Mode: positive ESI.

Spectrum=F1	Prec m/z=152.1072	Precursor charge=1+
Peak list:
77.0387 17 "C6H5+"
91.0543 49 "C7H7+"
92.0542 4
93.0697 19 "C7H9+"
95.0489 37 "C6H7O+"
103.0540 86 "C8H7+"
104.0562 7
105.0447 73
106.0478 5
107.0489 29 "C7H7O+"
108.0538 7
117.0565 4
119.0498 4
121.0649 100 "C8H9O+"
122.0679 11
134.0594 12
135.0673 26
Interpretation: Ion formula C9H14NO+; adduct and structure open. Confidence 1.00. Retention time: 0.4 min.

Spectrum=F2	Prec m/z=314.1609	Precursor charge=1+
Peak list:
121.0645 100 "C8H9O+"
122.0679 7
144.1017 50 "C7H14NO2+"
145.1050 28
152.1070 4 "C9H14NO+"
Interpretation: Ion C15H24NO6+, likely [M+H]+ of C15H23NO6; structure open. Confidence 0.95. Retention time: 0.3 min.
Structure candidates for C15H23NO6 [M+H]+, most likely first: 19% CNCCc1ccc(OC2OC(CO)C(O)C(O)C2O)cc1 (in silico); 81% something else

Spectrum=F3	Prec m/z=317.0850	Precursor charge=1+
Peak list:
86.0961 7
93.0334 7 "C6H5O+"
105.0325 14 "C7H5O+"
110.0656 7
125.0588 16 "C7H9O2+"
127.0392 4 "C6H7O3+"
135.0406 5 "C6H8NaO2+"
137.0216 4 "C5H6NaO3+"
149.0604 23 "C9H9O2+"
150.0630 6
153.0141 5
153.0548 100 "C8H9O3+"
154.0547 16
159.0918 7
163.0401 23
164.0478 4
195.0674 23
231.0858 9 "C10H15O6+"
237.0320 5
273.0956 20
315.1015 9
317.0840 50 "C11H18NaO9+ precursor"
Interpretation: Ion formula C11H18NaO9+; adduct and structure open. This ion alone may not settle the call. Confidence 0.98. Retention time: 0.6 min.

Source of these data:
Source given for the study: food metagenome
Acquired on: maXis
Preparation in this study: Standard ethanol extraction; C18 reversed-phase UHPLC; Bruker maXis Impact QTOF, positive polarity data-dependent LC-MS/MS.
Sample: extract: ethanol; method: dilution 1x
Dataset: GFOP - Food - Plate16 fruit/veg
